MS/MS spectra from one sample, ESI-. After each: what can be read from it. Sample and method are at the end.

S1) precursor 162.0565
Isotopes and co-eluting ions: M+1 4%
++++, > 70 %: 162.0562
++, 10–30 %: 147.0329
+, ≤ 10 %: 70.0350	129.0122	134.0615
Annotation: Ion C9H8NO2-, likely [M-H]- of C9H9NO2; structure open. Retention 7.1 min. CE 30.
Peak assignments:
134.0615 = C8H8NO- (CO lost)
147.0329 = C8H5NO2-•
162.0562 = C9H8NO2- (precursor)
Ranked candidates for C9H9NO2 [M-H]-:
0.37 3-hydroxy-3-methyloxindole, CC1(O)C(=O)Nc2ccccc21
0.04 3-hydroxy-5-methyl-5,6-dihydrocyclopenta[b]pyridin-7-one, CC1CC(=O)c2ncc(O)cc21
0.03 3,4-dihydroisoquinoline-6,7-diol, Oc1cc2c(cc1O)CCN=C2
0.56 something else

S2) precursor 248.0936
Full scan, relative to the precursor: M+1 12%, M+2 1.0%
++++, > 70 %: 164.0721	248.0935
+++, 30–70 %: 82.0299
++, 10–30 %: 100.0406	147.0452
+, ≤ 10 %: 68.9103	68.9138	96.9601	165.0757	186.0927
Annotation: Ion C13H14NO4-, likely [M-H]- of C13H15NO4; structure open. Likely class: Carboxylic acids and derivatives. Retention 7.3 min. CE 30.
Peak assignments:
82.0299 = C4H4NO- (C9H10O3 lost)
100.0406 = C4H6NO2- (C9H8O2 lost)
147.0452 = C9H7O2- (C4H7NO2 lost)
164.0721 = C9H10NO2- (C4H4O2 lost)
186.0927 = C12H12NO- (CH2O3 lost)
248.0935 = C13H14NO4- (precursor)
Ranked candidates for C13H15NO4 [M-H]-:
0.11 O=C(C=CCO)NC(Cc1ccccc1)C(=O)O (in silico)
0.89 something else

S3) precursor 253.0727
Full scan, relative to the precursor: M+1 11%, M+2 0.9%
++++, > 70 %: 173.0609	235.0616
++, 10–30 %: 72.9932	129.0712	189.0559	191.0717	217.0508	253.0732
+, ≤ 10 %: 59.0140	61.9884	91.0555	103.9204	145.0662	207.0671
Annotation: Ion formula C12H13O6-; adduct and structure open. Retention 6.8 min. CE 30.
Peak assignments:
59.0140 = C2H3O2- (C10H10O4 lost)
72.9932 = C2HO3- (C10H12O3 lost)
91.0555 = C7H7- (C5H6O6 lost)
129.0712 = C10H9- (C2H4O6 lost)
145.0662 = C10H9O- (C2H4O5 lost)
173.0609 = C11H9O2- (CH4O4 lost)
189.0559 = C11H9O3- (CH2O2 + H2O lost)
191.0717 = C11H11O3- (CH2O3 lost)
207.0671 = C11H11O4- (CH2O2 lost)
217.0508 = C12H9O4- (2 H2O lost)
235.0616 = C12H11O5- (H2O lost)
253.0732 = C12H13O6- (precursor)

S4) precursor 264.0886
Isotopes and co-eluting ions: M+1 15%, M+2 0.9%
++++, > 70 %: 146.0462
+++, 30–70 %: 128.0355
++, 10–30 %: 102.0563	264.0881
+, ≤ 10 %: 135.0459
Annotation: C13H15NO5, seen as [M-H]-; assigned to N-Phenylacetylglutamic acid, O=C(O)CCC(NC(=O)Cc1ccccc1)C(=O)O. Likely class: Carboxylic acids and derivatives. Retention 6.4 min. CE 30.
Peak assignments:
102.0563 = C4H8NO2- (C9H6O3 lost)
128.0355 = C5H6NO3- (C8H8O2 lost)
146.0462 = C5H8NO4- from *NC(CCC(=O)O)C(=O)O
264.0881 = C13H14NO5- (precursor)
Ranked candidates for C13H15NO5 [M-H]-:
0.93 N-Phenylacetylglutamic acid, O=C(O)CCC(NC(=O)Cc1ccccc1)C(=O)O
0.07 something else

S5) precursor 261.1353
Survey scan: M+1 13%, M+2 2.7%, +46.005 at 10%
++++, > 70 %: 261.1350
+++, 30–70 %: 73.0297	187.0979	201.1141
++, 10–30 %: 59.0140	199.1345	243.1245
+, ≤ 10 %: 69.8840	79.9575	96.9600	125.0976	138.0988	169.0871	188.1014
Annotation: Ion formula C12H21O6-; adduct and structure open. Retention 6.5 min. CE 30.
Peak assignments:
59.0140 = C2H3O2-
73.0297 = C3H5O2- (C9H16O4 lost)
125.0976 = C8H13O- (C4H8O5 lost)
169.0871 = C9H13O3- (C3H8O3 lost)
187.0979 = C9H15O4- (C3H6O2 lost)
199.1345 = C11H19O3- (CH2O3 lost)
201.1141 = C10H17O4- (C2H4O2 lost)
243.1245 = C12H19O5- (H2O lost)
261.1350 = C12H21O6- (precursor)

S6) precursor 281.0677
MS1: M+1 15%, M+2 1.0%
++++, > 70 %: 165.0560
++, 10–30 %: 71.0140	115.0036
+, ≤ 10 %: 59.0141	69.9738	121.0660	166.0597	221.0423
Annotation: Ion C13H13O7-, likely [M-H]- of C13H14O7; structure open. Retention 6.8 min. CE 30.
Peak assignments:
71.0140 = C3H3O2-
115.0036 = C4H3O4- (C9H10O3 lost)
165.0560 = C9H9O3- (C4H4O4 lost)

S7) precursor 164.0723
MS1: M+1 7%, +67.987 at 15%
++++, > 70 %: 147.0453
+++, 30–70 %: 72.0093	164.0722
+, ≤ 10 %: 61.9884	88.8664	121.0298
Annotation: Ion formula C9H10NO2-; adduct and structure open. Possibly formed in the source. Retention 6.4 min. CE 30.
Peak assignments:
72.0093 = C2H2NO2- (C7H8 lost)
121.0298 = C7H5O2- (C2H5N lost)
147.0453 = C9H7O2- (NH3 lost)
164.0722 = C9H10NO2- (precursor)

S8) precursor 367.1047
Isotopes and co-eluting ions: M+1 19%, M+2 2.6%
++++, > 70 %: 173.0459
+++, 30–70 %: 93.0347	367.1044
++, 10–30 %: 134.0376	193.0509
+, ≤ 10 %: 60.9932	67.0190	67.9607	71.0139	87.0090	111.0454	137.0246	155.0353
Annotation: [M-H]- of C17H20O9: 3-O-Feruloylquinic acid, COc1cc(C=CC(=O)OC2CC(O)(C(=O)O)CC(O)C2O)ccc1O, or an isomer much like it. Likely class: Organooxygen compounds. Retention 6.6 min. CE 30.
Peak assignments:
67.0190 = C4H3O-
87.0090 = C3H3O3-
93.0347 = C6H5O-
111.0454 = C6H7O2-
134.0376 = C8H6O2-•
155.0353 = C7H7O4-
173.0459 = C7H9O5- (C10H10O4 lost)
193.0509 = C10H9O4- (C7H10O5 lost)
367.1044 = C17H19O9- (precursor)
Ranked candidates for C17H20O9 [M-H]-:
0.20 4-Feruloylquinic acid, COc1cc(C=CC(=O)OC2C(O)CC(O)(C(=O)O)CC2O)ccc1O
0.10 3-O-Feruloylquinic acid, COc1cc(C=CC(=O)OC2CC(O)(C(=O)O)CC(O)C2O)ccc1O
0.10 COc1ccc(C=CC(=O)OC2C(O)CC(O)(C(=O)O)CC2O)cc1O
0.60 something else

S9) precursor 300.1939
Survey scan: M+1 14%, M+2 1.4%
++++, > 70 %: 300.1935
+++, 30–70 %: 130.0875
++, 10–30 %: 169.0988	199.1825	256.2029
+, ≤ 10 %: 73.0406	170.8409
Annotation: Ion formula C14H26N3O4-; adduct and structure open. Retention 6.9 min. CE 30.
Peak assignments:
73.0406 = C2H5N2O-
130.0875 = C6H12NO2- (C8H14N2O2 lost)
169.0988 = C8H13N2O2- (C6H13NO2 lost)
199.1825 = C11H23N2O- (C3H3NO3 lost)
256.2029 = C13H26N3O2- (CO2 lost)
300.1935 = C14H26N3O4- (precursor)

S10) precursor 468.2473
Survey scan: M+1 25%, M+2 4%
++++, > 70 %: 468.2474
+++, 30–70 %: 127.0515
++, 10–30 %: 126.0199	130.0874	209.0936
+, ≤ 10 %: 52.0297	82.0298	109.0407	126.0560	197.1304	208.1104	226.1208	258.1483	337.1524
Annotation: Ion C21H34N5O7-, likely [M-H]- of C21H35N5O7; structure open. Likely class: Polypeptides. Retention 7.3 min. CE 30.
Peak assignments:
82.0298 = C4H4NO-
109.0407 = C5H5N2O-
126.0199 = C5H4NO3-
126.0560 = C6H8NO2-
127.0515 = C5H7N2O2-
130.0874 = C6H12NO2-
197.1304 = C10H17N2O2-
208.1104 = C12H16O3-•
209.0936 = C10H13N2O3-
337.1524 = C15H21N4O5- (C6H13NO2 lost)
468.2474 = C21H34N5O7- (precursor)

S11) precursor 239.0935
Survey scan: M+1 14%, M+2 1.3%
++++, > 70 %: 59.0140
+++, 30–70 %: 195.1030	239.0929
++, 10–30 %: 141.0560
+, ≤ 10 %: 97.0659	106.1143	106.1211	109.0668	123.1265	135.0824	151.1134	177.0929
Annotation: Ion C12H15O5-, likely [M-H]- of C12H16O5; structure open. Retention 6.5 min. CE 30.
Peak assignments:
59.0140 = C2H3O2- (C10H12O3 lost)
135.0824 = C9H11O- (C3H4O4 lost)
141.0560 = C7H9O3- (C5H6O2 lost)
151.1134 = C10H15O- (C2O4 lost)
177.0929 = C11H13O2- (CH2O3 lost)
195.1030 = C11H15O3- (CO2 lost)
239.0929 = C12H15O5- (precursor)
Ranked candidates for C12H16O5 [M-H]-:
0.12 O=C(O)CC=CCC1C(=O)CCC1CC(=O)O (in silico)
0.07 2-carboxyethyl-5-furanpentanoic acid, O=C(O)CCCCc1ccc(CCC(=O)O)o1
0.07 O=C(O)CC1CCC2OC3CC2(CCC3=O)O1
0.05 O=C(O)CC1CCC2OC3CC2(CC2OC23)O1
0.03 3-methyl-5-carboxypropyl-2-furanpropanoic acid, Cc1cc(CCCC(=O)O)oc1CCC(=O)O
0.66 something else

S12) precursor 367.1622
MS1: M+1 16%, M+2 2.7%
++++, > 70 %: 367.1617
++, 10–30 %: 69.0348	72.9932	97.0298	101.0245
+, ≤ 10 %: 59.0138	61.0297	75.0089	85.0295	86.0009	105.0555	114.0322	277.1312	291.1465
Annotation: Ion C15H27O10-, likely [M-H]- of C15H28O10; structure open. Retention 6.8 min. CE 30.
Peak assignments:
59.0138 = C2H3O2-
61.0297 = C2H5O2-
69.0348 = C4H5O-
72.9932 = C2HO3-
75.0089 = C2H3O3-
85.0295 = C4H5O2-
97.0298 = C5H5O2-
101.0245 = C4H5O3-
105.0555 = C4H9O3-
367.1617 = C15H27O10- (precursor)

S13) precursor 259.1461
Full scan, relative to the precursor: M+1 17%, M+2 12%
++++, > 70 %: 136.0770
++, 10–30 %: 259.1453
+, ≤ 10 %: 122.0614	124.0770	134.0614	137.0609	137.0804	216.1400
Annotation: Ion C15H19N2O2-, likely [M-H]- of C15H20N2O2; structure open. Retention 6.9 min. CE 30.
Peak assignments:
122.0614 = C7H8NO- (C8H11NO lost)
124.0770 = C7H10NO- (C8H9NO lost)
136.0770 = C8H10NO- (C7H9NO lost)
259.1453 = C15H19N2O2- (precursor)

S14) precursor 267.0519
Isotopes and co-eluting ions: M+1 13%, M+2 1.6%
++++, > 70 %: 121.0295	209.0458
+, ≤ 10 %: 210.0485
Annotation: Ion C12H11O7-, likely [M-H]- of C12H12O7; structure open. Likely class: Benzene and substituted derivatives. Retention 7.5 min. CE 30.
Peak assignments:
121.0295 = C7H5O2- (C5H6O5 lost)
209.0458 = C10H9O5- (C2H2O2 lost)
Ranked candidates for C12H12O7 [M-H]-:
0.14 O=C(O)COC(=O)c1ccc(C(=O)OCCO)cc1 (in silico)
0.86 something else

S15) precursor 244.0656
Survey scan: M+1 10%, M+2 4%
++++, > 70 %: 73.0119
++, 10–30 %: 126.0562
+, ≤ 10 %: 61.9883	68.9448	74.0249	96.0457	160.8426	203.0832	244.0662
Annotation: Ion C10H14NO4S-, likely [M-H]- of C10H15NO4S; structure open. Likely class: Carboxylic acids and derivatives. Retention 7.4 min. CE 30.
Peak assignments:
73.0119 = C3H5S- (C7H9NO4 lost)
74.0249 = C2H4NO2- (C8H10O2S lost)
126.0562 = C6H8NO2- (C4H6O2S lost)
244.0662 = C10H14NO4S- (precursor)

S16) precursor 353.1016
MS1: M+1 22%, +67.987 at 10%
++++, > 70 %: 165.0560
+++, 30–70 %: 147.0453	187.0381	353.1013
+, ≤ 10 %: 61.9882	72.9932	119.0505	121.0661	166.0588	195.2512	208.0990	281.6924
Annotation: Ion formula C18H18NaO6-; adduct and structure open. This ion alone may not settle the call. Retention 7.0 min. CE 30.
Peak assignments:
72.9932 = C2HO3-
119.0505 = C8H7O-
121.0661 = C8H9O-
147.0453 = C9H7O2-
165.0560 = C9H9O3- (C9H9NaO3 lost)
187.0381 = C9H8NaO3- (C9H10O3 lost)
353.1013 = C18H18NaO6- (precursor)

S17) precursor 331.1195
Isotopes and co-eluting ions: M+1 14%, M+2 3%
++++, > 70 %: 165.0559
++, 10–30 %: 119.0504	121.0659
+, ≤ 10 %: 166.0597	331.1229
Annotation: Ion formula C18H19O6-; adduct and structure open. Retention 7.0 min. CE 30.
Peak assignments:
119.0504 = C8H7O-
121.0659 = C8H9O-
165.0559 = C9H9O3- (C9H10O3 lost)

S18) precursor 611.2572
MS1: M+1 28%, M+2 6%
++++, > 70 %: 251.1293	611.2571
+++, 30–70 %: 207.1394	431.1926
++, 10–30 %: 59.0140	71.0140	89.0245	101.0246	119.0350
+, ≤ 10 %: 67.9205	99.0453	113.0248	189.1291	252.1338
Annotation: Ion C26H43O16-, likely [M-H]- of C26H44O16; structure open. Retention 6.4 min. CE 30.
Peak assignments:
59.0140 = C2H3O2-
71.0140 = C3H3O2-
89.0245 = C3H5O3-
99.0453 = C5H7O2-
101.0246 = C4H5O3-
113.0248 = C5H5O3-
119.0350 = C4H7O4-
189.1291 = C13H17O-
207.1394 = C13H19O2-
251.1293 = C14H19O4-
431.1926 = C20H31O10- (C6H12O6 lost)
611.2571 = C26H43O16- (precursor)

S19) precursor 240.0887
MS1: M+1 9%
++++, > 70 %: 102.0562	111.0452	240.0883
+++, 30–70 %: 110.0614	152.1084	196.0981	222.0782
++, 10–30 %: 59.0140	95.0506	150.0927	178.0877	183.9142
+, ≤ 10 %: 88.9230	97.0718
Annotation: Ion C11H14NO5-, likely [M-H]- of C11H15NO5; structure open. Likely class: Carboxylic acids and derivatives. Retention 6.5 min. CE 30.
Peak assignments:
59.0140 = C2H3O2- (C9H11NO3 lost)
95.0506 = C6H7O- (C5H7NO4 lost)
102.0562 = C4H8NO2- (C7H6O3 lost)
110.0614 = C6H8NO- (C5H6O4 lost)
111.0452 = C6H7O2- (C5H7NO3 lost)
150.0927 = C9H12NO- (C2H2O4 lost)
152.1084 = C9H14NO- (C2O4 lost)
178.0877 = C10H12NO2- (CH2O3 lost)
196.0981 = C10H14NO3- (CO2 lost)
222.0782 = C11H12NO4- (H2O lost)
240.0883 = C11H14NO5- (precursor)
Ranked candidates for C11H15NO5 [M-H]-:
0.37 2-[[(2E,4E)-hexa-2,4-dienoyl]amino]pentanedioic acid, CC=CC=CC(=O)NC(CCC(=O)O)C(=O)O
0.17 2-(cyclopent-3-ene-1-carbonylamino)pentanedioic acid, O=C(O)CCC(NC(=O)C1CC=CC1)C(=O)O
0.46 something else

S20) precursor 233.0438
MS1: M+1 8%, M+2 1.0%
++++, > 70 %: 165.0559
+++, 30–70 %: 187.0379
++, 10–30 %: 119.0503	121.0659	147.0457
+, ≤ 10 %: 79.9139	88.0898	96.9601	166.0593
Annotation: Ion formula C10H10NaO5-; adduct and structure open. This ion alone may not settle the call. Retention 6.9 min. CE 30.
Peak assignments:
119.0503 = C8H7O- (C2H3NaO4 lost)
121.0659 = C8H9O- (C2HNaO4 lost)
147.0457 = C9H7O2- (CH3NaO3 lost)
165.0559 = C9H9O3- (CHNaO2 lost)
187.0379 = C9H8NaO3- (CH2O2 lost)

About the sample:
Instrument: Thermo Scientific Q Exactive Plus
MassIVE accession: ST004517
